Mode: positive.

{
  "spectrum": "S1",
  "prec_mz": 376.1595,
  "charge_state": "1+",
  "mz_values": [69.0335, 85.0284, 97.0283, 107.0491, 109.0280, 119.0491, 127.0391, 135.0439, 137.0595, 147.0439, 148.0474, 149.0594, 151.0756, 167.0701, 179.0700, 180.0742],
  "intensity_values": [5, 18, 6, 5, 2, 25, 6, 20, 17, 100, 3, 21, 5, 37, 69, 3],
  "ion": ["C4H5O+", "C4H5O2+", "C5H5O2+", "C7H7O+", "", "C8H7O+", "C6H7O3+", "C8H7O2+", "C8H9O2+", "C9H7O2+", "", "C9H9O2+", "C9H11O2+", "C9H11O3+", "C10H11O3+", ""]
}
Likely formula C16H22O9 ([M+NH4]+, ion C16H26NO9+). Retention 134 s.
Candidates for C16H22O9 [M+NH4]+, with the chance of each: COc1cc(C2OC3OC(CO)C(O)C(O)C3OC2CO)ccc1O: 0.04 | COc1cc(C2OC2CO)ccc1OC1OC(CO)C(O)C(O)C1O (in silico): 0.04 | COc1cc(C2OC3C(OC2CO)OC(CO)C(O)C3O)ccc1O: 0.03 | other: 0.89

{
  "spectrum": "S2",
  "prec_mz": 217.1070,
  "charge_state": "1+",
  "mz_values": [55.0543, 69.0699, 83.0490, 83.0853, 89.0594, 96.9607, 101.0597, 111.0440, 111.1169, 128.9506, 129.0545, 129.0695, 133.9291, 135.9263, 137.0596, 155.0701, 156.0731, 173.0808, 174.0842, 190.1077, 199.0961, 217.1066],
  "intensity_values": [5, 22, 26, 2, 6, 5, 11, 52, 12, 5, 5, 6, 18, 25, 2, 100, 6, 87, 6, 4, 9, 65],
  "ion": ["C4H7+", "C5H9+", "C5H7O+", "", "C4H9O2+", "", "C5H9O2+", "C6H7O2+", "C8H15+", "", "C6H9O3+", "", "", "", "", "C8H11O3+", "", "C8H13O4+", "", "", "C10H15O4+", "C10H17O5+ precursor"]
}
The ion is C10H17O5+. Retention 136 s.

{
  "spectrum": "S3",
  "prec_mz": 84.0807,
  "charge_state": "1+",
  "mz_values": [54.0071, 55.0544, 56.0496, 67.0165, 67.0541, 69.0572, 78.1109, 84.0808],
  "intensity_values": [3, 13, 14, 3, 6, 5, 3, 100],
  "ion": ["", "C4H7+", "C3H6N+", "", "C5H7+", "", "", "C5H10N+ precursor"]
}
The ion is C5H10N+. Retention 138 s.

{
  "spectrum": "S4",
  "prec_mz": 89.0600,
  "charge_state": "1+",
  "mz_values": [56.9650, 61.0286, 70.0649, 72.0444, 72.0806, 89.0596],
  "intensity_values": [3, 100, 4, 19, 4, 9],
  "ion": ["", "C2H5O2+", "", "", "", "C4H9O2+ precursor"]
}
The ion is C4H9O2+. Possibly formed in the source. Retention 138 s.

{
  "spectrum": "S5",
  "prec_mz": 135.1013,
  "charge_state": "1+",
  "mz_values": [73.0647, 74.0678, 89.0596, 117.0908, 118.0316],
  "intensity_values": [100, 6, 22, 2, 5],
  "ion": ["C4H9O+", "", "C4H9O2+", "", ""]
}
The ion is C6H15O3+. Class: Organooxygen compounds. Retention 139 s.

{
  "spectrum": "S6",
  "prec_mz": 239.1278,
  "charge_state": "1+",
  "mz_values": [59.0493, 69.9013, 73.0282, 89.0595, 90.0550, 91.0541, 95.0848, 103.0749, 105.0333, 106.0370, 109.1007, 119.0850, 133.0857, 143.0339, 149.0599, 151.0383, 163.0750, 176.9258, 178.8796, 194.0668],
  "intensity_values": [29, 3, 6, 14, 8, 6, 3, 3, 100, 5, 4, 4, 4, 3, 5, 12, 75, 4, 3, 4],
  "ion": ["C3H7O+", "", "C3H5O2+", "C4H9O2+", "", "C7H7+", "", "", "C7H5O+", "", "C8H13+", "C9H11+", "C6H13O3+", "", "C9H9O2+", "C8H7O3+", "C10H11O2+", "", "", ""]
}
Likely formula C13H18O4 ([M+H]+, ion C13H19O4+). Retention 141 s.
Candidates for C13H18O4 [M+H]+, with the chance of each: 2-[2-(2-methoxyethoxy)ethoxy]-1-phenylethanone, COCCOCCOCC(=O)c1ccccc1: 0.14 | 1-(2-hydroxypropoxy)propan-2-yl benzoate, CC(O)COCC(C)OC(=O)c1ccccc1: 0.09 | other: 0.77

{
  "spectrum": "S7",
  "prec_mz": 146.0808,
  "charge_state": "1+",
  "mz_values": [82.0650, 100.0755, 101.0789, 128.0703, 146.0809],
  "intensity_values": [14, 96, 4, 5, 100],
  "ion": ["C5H8N+", "C5H10NO+", "", "C6H10NO2+", "C6H12NO3+ precursor"]
}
Likely formula C6H11NO3 ([M+H]+, ion C6H12NO3+). Class: Carboxylic acids and derivatives. Retention 143 s.
Candidates for C6H11NO3 [M+H]+, with the chance of each: CN1CC(O)CC1C(=O)O: 0.20 | O=C(O)C1CCC(O)CN1: 0.09 | other: 0.71

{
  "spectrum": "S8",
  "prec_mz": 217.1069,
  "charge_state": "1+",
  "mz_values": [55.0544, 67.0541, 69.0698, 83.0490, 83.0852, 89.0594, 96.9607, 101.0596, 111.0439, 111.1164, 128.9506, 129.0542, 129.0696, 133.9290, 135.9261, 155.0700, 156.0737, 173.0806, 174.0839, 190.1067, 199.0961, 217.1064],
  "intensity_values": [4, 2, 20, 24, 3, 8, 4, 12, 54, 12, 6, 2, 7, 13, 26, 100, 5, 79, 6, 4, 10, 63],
  "ion": ["C4H7+", "", "C5H9+", "C5H7O+", "", "C4H9O2+", "", "C5H9O2+", "C6H7O2+", "C8H15+", "", "", "", "", "", "C8H11O3+", "", "C8H13O4+", "", "", "C10H15O4+", "C10H17O5+ precursor"]
}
The ion is C10H17O5+. Retention 146 s.

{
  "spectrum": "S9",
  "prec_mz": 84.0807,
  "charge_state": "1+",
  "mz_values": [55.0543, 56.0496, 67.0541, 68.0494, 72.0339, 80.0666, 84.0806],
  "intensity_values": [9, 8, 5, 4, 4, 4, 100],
  "ion": ["C4H7+", "C3H6N+", "C5H7+", "C4H6N+", "", "", "C5H10N+ precursor"]
}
The ion is C5H10N+. Retention 149 s.

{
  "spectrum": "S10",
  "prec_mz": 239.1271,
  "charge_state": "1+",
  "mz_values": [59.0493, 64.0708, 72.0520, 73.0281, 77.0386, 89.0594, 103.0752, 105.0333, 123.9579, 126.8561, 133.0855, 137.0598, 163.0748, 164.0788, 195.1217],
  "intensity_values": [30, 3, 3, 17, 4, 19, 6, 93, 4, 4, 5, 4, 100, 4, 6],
  "ion": ["C3H7O+", "", "", "C3H5O2+", "", "C4H9O2+", "C5H11O2+", "C7H5O+", "", "", "C6H13O3+", "C8H9O2+", "C10H11O2+", "", ""]
}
Likely formula C13H18O4 ([M+H]+, ion C13H19O4+). Retention 152 s.
Candidates for C13H18O4 [M+H]+, with the chance of each: 2-[2-(2-methoxyethoxy)ethoxy]-1-phenylethanone, COCCOCCOCC(=O)c1ccccc1: 0.14 | 1-(2-hydroxypropoxy)propan-2-yl benzoate, CC(O)COCC(C)OC(=O)c1ccccc1: 0.09 | other: 0.77

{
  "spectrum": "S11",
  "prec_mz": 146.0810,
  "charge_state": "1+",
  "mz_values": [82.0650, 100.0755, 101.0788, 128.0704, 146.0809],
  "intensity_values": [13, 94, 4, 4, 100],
  "ion": ["C5H8N+", "C5H10NO+", "", "C6H10NO2+", "C6H12NO3+ precursor"]
}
Likely formula C6H11NO3 ([M+H]+, ion C6H12NO3+). Class: Carboxylic acids and derivatives. Retention 153 s.
Candidates for C6H11NO3 [M+H]+, with the chance of each: CN1CC(O)CC1C(=O)O: 0.20 | O=C(O)C1CCC(O)CN1: 0.09 | other: 0.71

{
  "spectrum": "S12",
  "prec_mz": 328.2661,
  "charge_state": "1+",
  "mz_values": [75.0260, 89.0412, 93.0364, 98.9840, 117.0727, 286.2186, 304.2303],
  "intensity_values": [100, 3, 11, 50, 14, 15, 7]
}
Not annotated. Retention 154 s.

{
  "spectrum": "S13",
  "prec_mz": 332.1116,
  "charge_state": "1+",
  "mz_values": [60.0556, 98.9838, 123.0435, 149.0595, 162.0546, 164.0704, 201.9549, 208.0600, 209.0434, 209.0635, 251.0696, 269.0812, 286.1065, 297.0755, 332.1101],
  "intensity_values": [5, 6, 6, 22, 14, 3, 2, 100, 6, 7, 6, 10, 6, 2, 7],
  "ion": ["", "", "C7H7O2+", "C9H9O2+", "C9H8NO2+", "", "", "C10H10NO4+", "C10H9O5+", "", "C16H11O3+", "C16H13O4+", "C16H16NO4+", "", "C17H18NO6+ precursor"]
}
Likely formula C17H17NO6 ([M+H]+, ion C17H18NO6+). Retention 155 s.
Candidates for C17H17NO6 [M+H]+, with the chance of each: O=C(O)C1(Cc2ccc(O)c(O)c2)NCCc2cc(O)c(O)cc21: 0.16 | O=C(O)C1Cc2cc(O)c(O)cc2C(Cc2ccc(O)c(O)c2)N1 (in silico): 0.16 | other: 0.68

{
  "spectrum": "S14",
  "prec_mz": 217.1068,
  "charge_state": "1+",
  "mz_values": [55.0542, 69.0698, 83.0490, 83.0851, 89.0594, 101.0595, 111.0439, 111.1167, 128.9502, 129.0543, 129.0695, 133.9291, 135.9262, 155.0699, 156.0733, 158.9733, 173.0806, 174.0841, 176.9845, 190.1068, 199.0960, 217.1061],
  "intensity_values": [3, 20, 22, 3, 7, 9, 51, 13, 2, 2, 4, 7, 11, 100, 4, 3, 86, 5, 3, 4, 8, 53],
  "ion": ["", "C5H9+", "C5H7O+", "", "C4H9O2+", "C5H9O2+", "C6H7O2+", "C8H15+", "", "", "", "", "", "C8H11O3+", "", "", "C8H13O4+", "", "", "", "C10H15O4+", "C10H17O5+ precursor"]
}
The ion is C10H17O5+. Retention 157 s.

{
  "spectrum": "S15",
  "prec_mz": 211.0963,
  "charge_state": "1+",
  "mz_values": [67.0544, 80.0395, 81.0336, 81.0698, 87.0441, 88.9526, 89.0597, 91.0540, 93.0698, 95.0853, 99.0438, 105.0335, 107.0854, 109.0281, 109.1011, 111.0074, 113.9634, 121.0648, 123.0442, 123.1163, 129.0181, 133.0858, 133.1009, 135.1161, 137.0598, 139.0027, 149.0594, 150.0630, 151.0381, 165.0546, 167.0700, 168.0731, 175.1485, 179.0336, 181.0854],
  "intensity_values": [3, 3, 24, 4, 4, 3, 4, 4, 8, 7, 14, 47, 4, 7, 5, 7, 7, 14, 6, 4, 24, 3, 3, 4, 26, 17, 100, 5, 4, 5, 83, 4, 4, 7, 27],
  "ion": ["", "", "C5H5O+", "C6H9+", "", "", "C4H9O2+", "", "C7H9+", "C7H11+", "C5H7O2+", "C7H5O+", "C8H11+", "C6H5O2+", "C8H13+", "C5H3O3+", "", "C8H9O+", "C7H7O2+", "", "C5H5O4+", "", "", "", "C8H9O2+", "", "C9H9O2+", "", "", "C9H9O3+", "C9H11O3+", "", "", "", "C10H13O3+"]
}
The ion is C11H15O4+. Retention 157 s.

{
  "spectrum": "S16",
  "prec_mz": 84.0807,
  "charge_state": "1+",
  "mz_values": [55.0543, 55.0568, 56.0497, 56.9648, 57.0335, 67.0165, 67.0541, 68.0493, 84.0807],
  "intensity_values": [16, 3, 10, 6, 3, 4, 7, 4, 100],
  "ion": ["C4H7+", "", "C3H6N+", "", "", "", "C5H7+", "C4H6N+", "C5H10N+ precursor"]
}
The ion is C5H10N+. Retention 160 s.

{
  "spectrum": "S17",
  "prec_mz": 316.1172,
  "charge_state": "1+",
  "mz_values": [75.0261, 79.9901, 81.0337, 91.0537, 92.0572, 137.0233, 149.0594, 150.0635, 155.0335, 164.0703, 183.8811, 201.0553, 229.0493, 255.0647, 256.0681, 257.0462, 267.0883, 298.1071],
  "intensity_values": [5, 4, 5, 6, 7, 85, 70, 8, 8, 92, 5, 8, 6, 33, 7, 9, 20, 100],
  "ion": ["", "", "C5H5O+", "C7H7+", "", "C7H5O3+", "C9H9O2+", "", "C7H7O4+", "C9H10NO2+", "", "C12H9O3+", "C13H9O4+", "C15H11O4+", "", "", "C16H13NO3+•", "C17H16NO4+"]
}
Likely formula C17H17NO5 ([M+H]+, ion C17H18NO5+). Retention 161 s.

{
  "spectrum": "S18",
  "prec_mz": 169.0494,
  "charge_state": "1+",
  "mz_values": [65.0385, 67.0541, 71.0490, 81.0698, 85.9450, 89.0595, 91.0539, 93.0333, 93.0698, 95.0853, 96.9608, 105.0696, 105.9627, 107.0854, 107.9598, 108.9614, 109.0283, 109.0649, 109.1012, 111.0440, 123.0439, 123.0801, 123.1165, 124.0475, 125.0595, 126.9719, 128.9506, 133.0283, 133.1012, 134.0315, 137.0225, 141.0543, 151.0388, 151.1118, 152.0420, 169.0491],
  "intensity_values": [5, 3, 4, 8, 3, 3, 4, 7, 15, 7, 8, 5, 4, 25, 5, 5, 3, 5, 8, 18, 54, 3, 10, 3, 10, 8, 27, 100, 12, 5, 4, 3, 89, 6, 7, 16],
  "ion": ["C5H5+", "", "", "C6H9+", "", "", "", "C6H5O+", "", "", "", "", "", "", "", "", "", "", "", "C6H7O2+", "C7H7O2+", "", "", "", "C7H9O2+", "", "", "C8H5O2+", "", "", "", "", "C8H7O3+", "", "", "C8H9O4+ precursor"]
}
Likely formula C8H8O4 ([M+H]+, ion C8H9O4+). Retention 162 s.

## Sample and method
Listed for the study as a whole: Bacteria, Fungi
Instrument: Q Exactive Plus
Extract: 50% methanol soak
Material: wood shavings extract
Method: reverse phase LC-MS/MS, Q Exactive Plus
Project: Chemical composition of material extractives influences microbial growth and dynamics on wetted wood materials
